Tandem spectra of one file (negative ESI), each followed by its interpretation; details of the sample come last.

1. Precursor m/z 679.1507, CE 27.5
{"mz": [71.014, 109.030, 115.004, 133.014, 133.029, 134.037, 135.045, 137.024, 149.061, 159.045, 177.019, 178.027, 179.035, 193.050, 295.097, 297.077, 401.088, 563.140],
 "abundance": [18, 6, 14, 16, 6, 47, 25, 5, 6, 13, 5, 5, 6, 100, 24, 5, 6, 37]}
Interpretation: C30H31O18-; most likely C30H32O18 as [M-H]-. No structure assigned.
Annotated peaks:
563.140 C26H27O14-
401.088 C20H17O9-
297.077 C17H13O5-
295.097 C18H15O4-
193.050 C10H9O4-
179.035 C9H7O4-
177.019 C9H5O4-
159.045 C10H7O2-
149.061 C9H9O2-
137.024 C7H5O3-
135.045 C8H7O2-
134.037 C8H6O2-•
133.029 C8H5O2-
133.014 C4H5O5-
115.004 C4H3O4-
109.030 C6H5O2-
71.014 C3H3O2-

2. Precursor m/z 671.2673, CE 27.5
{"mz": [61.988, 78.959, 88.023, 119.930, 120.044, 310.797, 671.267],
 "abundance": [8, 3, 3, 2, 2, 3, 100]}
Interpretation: No confident match or formula.

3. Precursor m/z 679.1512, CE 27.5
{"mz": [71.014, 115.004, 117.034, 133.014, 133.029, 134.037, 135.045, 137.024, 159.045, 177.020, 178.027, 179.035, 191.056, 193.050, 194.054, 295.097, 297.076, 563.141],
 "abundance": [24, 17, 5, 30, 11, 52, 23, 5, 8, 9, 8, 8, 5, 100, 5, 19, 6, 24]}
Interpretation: C30H31O18-; most likely C30H32O18 as [M-H]-. No structure assigned.
Annotated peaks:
563.141 C26H27O14-
297.076 C17H13O5-
295.097 C18H15O4-
193.050 C10H9O4-
191.056 C7H11O6-
179.035 C9H7O4-
177.020 C9H5O4-
159.045 C10H7O2-
137.024 C7H5O3-
135.045 C8H7O2-
134.037 C8H6O2-•
133.029 C8H5O2-
133.014 C4H5O5-
117.034 C8H5O-
115.004 C4H3O4-
71.014 C3H3O2-

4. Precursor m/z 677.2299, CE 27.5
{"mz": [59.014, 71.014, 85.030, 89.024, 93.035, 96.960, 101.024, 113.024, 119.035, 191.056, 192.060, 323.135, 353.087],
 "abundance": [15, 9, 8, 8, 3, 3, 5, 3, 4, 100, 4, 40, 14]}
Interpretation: Ion formula probably C29H41O18-.
Annotated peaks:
353.087 C16H17O9-
323.135 C13H23O9-
191.056 C7H11O6-
101.024 C4H5O3-
89.024 C3H5O3-
85.030 C4H5O2-
71.014 C3H3O2-
59.014 C2H3O2-

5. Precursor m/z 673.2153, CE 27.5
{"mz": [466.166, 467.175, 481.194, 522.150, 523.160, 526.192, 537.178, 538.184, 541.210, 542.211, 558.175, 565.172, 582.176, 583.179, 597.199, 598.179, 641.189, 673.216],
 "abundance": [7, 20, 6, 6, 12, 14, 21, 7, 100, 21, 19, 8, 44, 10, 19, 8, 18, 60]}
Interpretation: No confident match or formula.

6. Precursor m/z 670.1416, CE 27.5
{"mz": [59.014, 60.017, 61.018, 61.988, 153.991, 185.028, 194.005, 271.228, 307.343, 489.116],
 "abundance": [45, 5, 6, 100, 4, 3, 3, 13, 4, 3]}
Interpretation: Unknown.

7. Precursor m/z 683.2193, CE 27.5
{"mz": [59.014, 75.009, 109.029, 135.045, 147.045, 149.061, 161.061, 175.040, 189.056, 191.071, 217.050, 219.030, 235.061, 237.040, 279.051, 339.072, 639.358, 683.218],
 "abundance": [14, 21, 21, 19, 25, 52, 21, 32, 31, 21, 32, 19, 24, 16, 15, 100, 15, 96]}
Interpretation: C31H39O17-; most likely C31H40O17 as [M-H]-. No structure assigned.
Annotated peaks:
683.218 C31H39O17- precursor
339.072 C15H15O9-
279.051 C13H11O7-
237.040 C11H9O6-
235.061 C12H11O5-
219.030 C11H7O5-
217.050 C12H9O4-
191.071 C11H11O3-
189.056 C11H9O3-
175.040 C10H7O3-
161.061 C10H9O2-
149.061 C9H9O2-
147.045 C9H7O2-
135.045 C8H7O2-
109.029 C6H5O2-
75.009 C2H3O3-
59.014 C2H3O2-

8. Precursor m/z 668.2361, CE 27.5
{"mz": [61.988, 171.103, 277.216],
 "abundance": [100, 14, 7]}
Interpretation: Unknown.

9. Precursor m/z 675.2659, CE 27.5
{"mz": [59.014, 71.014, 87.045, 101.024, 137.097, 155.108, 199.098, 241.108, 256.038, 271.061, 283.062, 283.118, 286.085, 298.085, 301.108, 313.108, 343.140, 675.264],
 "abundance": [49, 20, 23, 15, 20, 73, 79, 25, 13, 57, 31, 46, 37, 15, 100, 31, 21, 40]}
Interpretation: C34H43O14-; most likely C34H44O14 as [M-H]-. No structure assigned.
Annotated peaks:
675.264 C34H43O14- precursor
343.140 C16H23O8-
313.108 C18H17O5-
301.108 C17H17O5-
298.085 C17H14O5-•
286.085 C16H14O5-•
283.118 C14H19O6-
283.062 C16H11O5-
271.061 C15H11O5-
256.038 C14H8O5-•
241.108 C12H17O5-
199.098 C10H15O4-
155.108 C9H15O2-
137.097 C9H13O-
101.024 C4H5O3-
87.045 C4H7O2-
71.014 C3H3O2-
59.014 C2H3O2-

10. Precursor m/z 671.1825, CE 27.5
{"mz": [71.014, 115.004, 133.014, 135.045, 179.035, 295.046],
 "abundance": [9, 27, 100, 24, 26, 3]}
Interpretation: Ion formula probably C29H35O18-.
Annotated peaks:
179.035 C9H7O4-
135.045 C8H7O2-
133.014 C4H5O5-
115.004 C4H3O4-
71.014 C3H3O2-

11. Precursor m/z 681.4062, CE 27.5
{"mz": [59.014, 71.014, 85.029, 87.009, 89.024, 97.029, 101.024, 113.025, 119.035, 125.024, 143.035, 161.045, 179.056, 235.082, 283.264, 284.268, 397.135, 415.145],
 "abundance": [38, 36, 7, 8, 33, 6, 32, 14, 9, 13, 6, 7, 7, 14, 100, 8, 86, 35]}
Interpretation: Composition C33H61O14-; not identified further.
Annotated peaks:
415.145 C15H27O13-
397.135 C15H25O12-
283.264 C18H35O2-
235.082 C9H15O7-
179.056 C6H11O6-
161.045 C6H9O5-
143.035 C6H7O4-
125.024 C6H5O3-
119.035 C4H7O4-
113.025 C5H5O3-
101.024 C4H5O3-
97.029 C5H5O2-
89.024 C3H5O3-
87.009 C3H3O3-
85.029 C4H5O2-
71.014 C3H3O2-
59.014 C2H3O2-

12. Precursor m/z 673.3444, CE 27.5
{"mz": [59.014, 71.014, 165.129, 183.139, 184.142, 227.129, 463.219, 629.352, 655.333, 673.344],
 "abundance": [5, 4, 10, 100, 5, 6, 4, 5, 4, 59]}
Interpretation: Composition C33H53O14-; not identified further.
Annotated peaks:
673.344 C33H53O14- precursor
463.219 C21H35O11-
227.129 C12H19O4-
183.139 C11H19O2-
165.129 C11H17O-
59.014 C2H3O2-

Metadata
Organism listed for the study: Ficus carica
MS platform: Q Exactive
Data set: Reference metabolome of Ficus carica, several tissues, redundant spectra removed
